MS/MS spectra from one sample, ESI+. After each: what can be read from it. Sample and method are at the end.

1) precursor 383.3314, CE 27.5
large, above 25% of base peak: [383.3320 [precursor]]
medium, 5-25%: [81.0703 [C6H9+]]
small, below 5%: [91.9490	365.3218 [C27H41+]	247.2404	55.9983]
Interpretation: Ion formula C27H43O+; adduct and structure open. Likely class: Steroids and steroid derivatives. (p = 0.97). Elutes at 24.8 min.
Possible structures (probability): 3,5-cholestadien-7-one, CC(C)CCCC(C)C1CCC2C3C(=O)C=C4C=CCCC4(C)C3CCC12C as [M+H]+, p=30% | 7-Oxocholesterol, CC(C)CCCC(C)C1CCC2C3C(=O)C=C4CC(O)CCC4(C)C3CCC12C as [M+H-H2O]+, p=10% | 26,27-dehydrozymosterol, CC(CCC=C1CC1)C1CCC2C3=C(CCC21C)C1(C)CCC(O)CC1CC3 as [M+H]+, p=8% | none of these, p=52%

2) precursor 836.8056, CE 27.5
large, above 25% of base peak: [71.0859 [C5H11+]	85.1015 [C6H13+]	537.5252 [C35H69O3+]]
medium, 5-25%: [91.9540	563.5375 [C37H71O3+]	577.5140	83.0860 [C6H11+]	99.1176 [C7H15+]	113.1333 [C8H17+]	69.0704 [C5H9+]	97.1017 [C7H13+]	675.5222	470.0547	189.8565]
Interpretation: C53H106NO5+; most likely C53H102O5 as [M+NH4]+. No structure assigned. Likely class: Glycerolipids. (p = 0.94). Elutes at 21.6 min.

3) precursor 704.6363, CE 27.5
large, above 25% of base peak: [383.3682 [C28H47+]	91.9525	147.1175 [C11H15+]	161.1329 [C12H17+]]
medium, 5-25%: [135.1171 [C10H15+]	95.0858 [C7H11+]	109.1017 [C8H13+]	243.2110 [C18H27+]	215.1797 [C16H23+]	71.0858 [C5H11+]	189.1646 [C14H21+]	273.2587 [C20H33+]	175.1491 [C13H19+]	149.1332 [C11H17+]]
Interpretation: C48H82NO2+; most likely C48H78O2 as [M+NH4]+. No structure assigned. Likely class: Steroids and steroid derivatives. (p = 0.97). Elutes at 21.5 min.
Possible structures for C48H78O2 [M+NH4]+ (probability): CCCCCC=CCC=CCC=CCCCCCCC(=O)OC1CCC2(C)C(=CCC3C2CCC2(C)C(C(C)C=CC(C)C(C)C)CCC32)C1, p=50% | CCC=CCC=CCC=CCC=CCCCCCC(=O)OC1CCC2(C)C(=CCC3C2CCC2(C)C(C(C)CCC(CC)C(C)C)CCC32)C1, p=6% | none of these, p=44%

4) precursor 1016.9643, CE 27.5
large, above 25% of base peak: [95.0861 [C7H11+]	719.7021	659.5994 [C43H79O4+]	717.6774 [C47H89O4+]	81.0705 [C6H9+]	91.9540	631.5671 [C41H75O4+]	71.0859 [C5H11+]	83.0861 [C6H11+]	603.5428	109.1018 [C8H13+]	91.9479	97.1015 [C7H13+]	123.1177 [C9H15+]]
Interpretation: Ion formula C65H126NO6+; adduct and structure open. Likely class: Glycerolipids. (p = 0.95). Elutes at 22.6 min.

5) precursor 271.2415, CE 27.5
large, above 25% of base peak: [271.2428 [precursor]]
medium, 5-25%: [161.1330 [C12H17+]	175.1490 [C13H19+]	147.1172 [C11H15+]	109.1017 [C8H13+]	149.1334 [C11H17+]	95.0861 [C7H11+]	189.1643 [C14H21+]	81.0701 [C6H9+]	121.1015 [C9H13+]	135.1170 [C10H15+]	215.1799 [C16H23+]]
small, below 5%: [163.1489 [C12H19+]	201.1644 [C15H21+]]
Interpretation: Ion formula C20H31+; adduct and structure open. (p = 1.00). Elutes at 21.6 min.

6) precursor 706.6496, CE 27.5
large, above 25% of base peak: [383.3697 [C28H47+]	91.9532	147.1174 [C11H15+]	161.1330 [C12H17+]	135.1175 [C10H15+]	175.1482 [C13H19+]]
medium, 5-25%: [97.1014 [C7H13+]	335.4026	311.9913	95.0858 [C7H11+]	112.9555]
Interpretation: C48H84NO2+; most likely C48H80O2 as [M+NH4]+. No structure assigned. Likely class: Steroids and steroid derivatives. (p = 0.92). Elutes at 21.7 min.
Possible structures for C48H80O2 [M+NH4]+ (probability): CCCCCC=CCC=CCCCCCCCCCC(=O)OC1CCC2(C)C(=CCC3C2CCC2(C)C(C(C)C=CC(C)C(C)C)CCC32)C1, p=30% | none of these, p=70%

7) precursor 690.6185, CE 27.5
large, above 25% of base peak: [369.3529 [C27H45+]	161.1329 [C12H17+]	147.1173 [C11H15+]]
medium, 5-25%: [135.1172 [C10H15+]	109.1016 [C8H13+]	95.0860 [C7H11+]	175.1489 [C13H19+]	149.1334 [C11H17+]	243.2121 [C18H27+]	203.1806 [C15H23+]	91.9491	71.0858 [C5H11+]	121.1015 [C9H13+]	229.1971 [C17H25+]]
Interpretation: [M+NH4]+ of CE 20:4, C47H76O2. (p = 0.91). Elutes at 21.7 min.

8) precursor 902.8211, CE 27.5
large, above 25% of base peak: [603.5319 [C39H71O4+]	91.9532	734.6511	97.1012 [C7H13+]	265.2527 [C18H33O+]	256.0436	95.0862 [C7H11+]]
medium, 5-25%: [109.1025 [C8H13+]	867.7739	326.6873	185.1574	85.9380]
Interpretation: Ion formula C57H108NO6+; adduct and structure open. Likely class: Glycerolipids. (p = 0.97). Elutes at 23.1 min.

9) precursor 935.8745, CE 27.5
large, above 25% of base peak: [95.0859 [C7H11+]	91.9490	81.0702 [C6H9+]	83.0859 [C6H11+]	637.6025	638.6094 [C40H80NO4+]	109.1014 [C8H13+]	71.0860 [C5H11+]	91.9551	636.5952 [C40H78NO4+]	661.6046 [C42H79NO4+•]	605.5434 [C38H71NO4+•]	635.5902	634.5785 [C40H76NO4+]]
Interpretation: Ion formula C58H115N2O6+; adduct and structure open. Another ion of the same compound would help confirm this. (p = 0.98). Elutes at 21.8 min.

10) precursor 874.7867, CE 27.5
large, above 25% of base peak: [97.1015 [C7H13+]	83.0858 [C6H11+]	81.0702 [C6H9+]	95.0859 [C7H11+]	111.1173 [C8H15+]	69.0703 [C5H9+]	71.0859 [C5H11+]	577.5172 [C37H69O4+]	91.9492	91.9546	601.5161	85.1015 [C6H13+]	575.5004	575.5839]
Interpretation: C55H104NO6+; most likely C55H100O6 as [M+NH4]+. No structure assigned. Likely class: Glycerolipids. (p = 0.95). Elutes at 22.2 min.

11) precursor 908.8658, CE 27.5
large, above 25% of base peak: [607.5654 [C39H75O4+]	91.9535	635.5961 [C41H79O4+]	95.0859 [C7H11+]	71.0857 [C5H11+]	97.1016 [C7H13+]	551.5084 [C35H67O4+]	85.1013 [C6H13+]	523.4722 [C33H63O4+]	409.7793	663.6284 [C43H83O4+]	107.8933	211.2067 [C14H27O+]	270.0031]
Interpretation: Ion formula C57H114NO6+; adduct and structure open. Likely class: Glycerolipids. (p = 1.00). Elutes at 22.2 min.

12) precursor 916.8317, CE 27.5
large, above 25% of base peak: [264.2698 [C18H34N+]	617.5532 [C40H73O4+]	619.5676 [C40H75O4+]	95.0857 [C7H11+]	601.5224 [C39H69O4+]	81.0702 [C6H9+]	91.9495	109.1017 [C8H13+]	83.0858 [C6H11+]	603.5361 [C39H71O4+]	71.0859 [C5H11+]	67.0546 [C5H7+]	97.1017 [C7H13+]	69.0703 [C5H9+]]
Interpretation: Ion formula C58H110NO6+; adduct and structure open. Likely class: Glycerolipids. (p = 1.00). Elutes at 21.4 min.

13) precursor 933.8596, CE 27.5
large, above 25% of base peak: [81.0701 [C6H9+]	95.0859 [C7H11+]	634.5776 [C40H76NO4+]	604.5346 [C38H70NO4+]	109.1016 [C8H13+]	633.5701 [C40H75NO4+•]	603.5238 [C38H69NO4+•]	635.5850	123.1177 [C9H15+]	97.1013 [C7H13+]	83.0856 [C6H11+]	91.9503	903.4395	264.2404]
Interpretation: Ion formula C58H113N2O6+; adduct and structure open. Another ion of the same compound would help confirm this. (p = 0.91). Elutes at 21.5 min.

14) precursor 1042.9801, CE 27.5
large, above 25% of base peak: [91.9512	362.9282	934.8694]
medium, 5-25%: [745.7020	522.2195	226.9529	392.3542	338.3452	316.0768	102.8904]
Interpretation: Unknown. Elutes at 22.7 min.

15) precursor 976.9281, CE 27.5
large, above 25% of base peak: [677.6483 [C44H85O4+]	577.5208 [C37H69O4+]	71.0860 [C5H11+]	81.0705 [C6H9+]	95.0863 [C7H11+]	91.9492	83.0862 [C6H11+]	97.1017 [C7H13+]	675.6313 [C44H83O4+]	605.5460	85.1016 [C6H13+]	703.6650 [C46H87O4+]	109.1013 [C8H13+]	91.9546]
Interpretation: Ion formula C62H122NO6+; adduct and structure open. Likely class: Glycerolipids. (p = 0.99). Elutes at 22.4 min.

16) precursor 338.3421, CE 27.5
large, above 25% of base peak: [338.3424 [precursor]	97.1016 [C7H13+]	91.9512	83.0858 [C6H11+]	111.1177 [C8H15+]	95.0855 [C7H11+]	81.0701 [C6H9+]	57.0703 [C4H9+]	303.3047 [C22H39+]	135.1178 [C10H15+]	100.0770 [C5H10NO+]	55.0547 [C4H7+]	140.0765	77.1058]
Interpretation: Ion formula C22H44NO+; adduct and structure open. (p = 0.99). Elutes at 22.5 min.

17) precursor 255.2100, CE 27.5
large, above 25% of base peak: [255.2114 [precursor]]
medium, 5-25%: [147.1174 [C11H15+]	159.1172 [C12H15+]]
small, below 5%: [145.1017 [C11H13+]	173.1331 [C13H17+]	199.1492 [C15H19+]	161.1333 [C12H17+]	109.1013 [C8H13+]	185.1333 [C14H17+]	95.0859 [C7H11+]	121.1017 [C9H13+]	81.0702 [C6H9+]	131.0863 [C10H11+]	133.1017 [C10H13+]]
Interpretation: Ion formula C19H27+; adduct and structure open. Likely class: Steroids and steroid derivatives. (p = 1.00). Elutes at 21.5 min.
Possible structures for C19H30O2 [M+H-2H2O]+ (probability): CC12C=CCC1C1C(O)CC3CC(O)CCC3(C)C1CC2, p=10% | none of these, p=90%

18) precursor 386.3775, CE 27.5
large, above 25% of base peak: [369.3525 [C27H45+]	91.9506	147.1173 [C11H15+]	161.1329 [C12H17+]	386.3791 [precursor]]
medium, 5-25%: [175.1490 [C13H19+]	95.0861 [C7H11+]	83.0860 [C6H11+]	109.1016 [C8H13+]	135.1171 [C10H15+]	149.1330 [C11H17+]	111.1177 [C8H15+]	121.1019 [C9H13+]	179.1809 [C13H23+]]
Interpretation: Ion formula C27H48N+; adduct and structure open. Likely class: Steroids and steroid derivatives. (p = 1.00). Elutes at 21.6 min.

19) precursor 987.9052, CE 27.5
large, above 25% of base peak: [688.6302 [C44H82NO4+]	91.9514	95.0858 [C7H11+]	687.6271	81.0701 [C6H9+]	97.1016 [C7H13+]	109.1018 [C8H13+]	689.6389 [C40H85N2O6+]	83.0858 [C6H11+]	123.1168 [C9H15+]]
medium, 5-25%: [135.1173 [C10H15+]	603.5374	111.1171 [C8H15+]	121.1018 [C9H13+]]
Interpretation: Ion formula C62H119N2O6+; adduct and structure open. Another ion of the same compound would help confirm this. (p = 0.97). Elutes at 21.9 min.

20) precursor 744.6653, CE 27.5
large, above 25% of base peak: [91.9502	369.3524 [C27H45+]	161.1331 [C12H17+]	147.1170 [C11H15+]]
medium, 5-25%: [135.1174 [C10H15+]	243.2133 [C18H27+]	95.0857 [C7H11+]	270.1855 [C18H24NO+]	83.8689	54.8944]
Interpretation: [M+NH4]+ of CE 24:5, C51H82O2 (rule-based lipid annotation). Double-bond position and branching are not determined. Elutes at 21.7 min.

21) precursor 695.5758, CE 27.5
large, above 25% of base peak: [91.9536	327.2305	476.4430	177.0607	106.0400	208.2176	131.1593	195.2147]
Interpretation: Not annotated. Elutes at 24.0 min.

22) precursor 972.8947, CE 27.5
large, above 25% of base peak: [675.6302 [C44H83O4+]	601.5209 [C39H69O4+]	673.6158 [C44H81O4+]	95.0857 [C7H11+]	81.0701 [C6H9+]	109.1019 [C8H13+]	97.1014 [C7H13+]	123.1174 [C9H15+]]
medium, 5-25%: [83.0857 [C6H11+]	71.0859 [C5H11+]	85.1014 [C6H13+]	91.9486	135.1171 [C10H15+]	69.0702 [C5H9+]]
Interpretation: Level 3: TG 59:3 | C62H114O6 | [M+NH4]+. Sum composition; the individual chains are not resolved. Elutes at 21.9 min.

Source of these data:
Sample origin: Mus musculus
Mass spectrometer: Thermo Q Exactive Orbitrap
Study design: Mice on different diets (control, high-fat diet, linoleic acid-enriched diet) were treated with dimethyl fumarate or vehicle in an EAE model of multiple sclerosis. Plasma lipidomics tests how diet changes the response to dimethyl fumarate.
This injection: medium: high-fat diet; treatment: dimethyl fumarate; material: blood plasma; chromatography: Reversed phase; Thermo Acclaim C30 (150 x 2.1mm,3um)
Data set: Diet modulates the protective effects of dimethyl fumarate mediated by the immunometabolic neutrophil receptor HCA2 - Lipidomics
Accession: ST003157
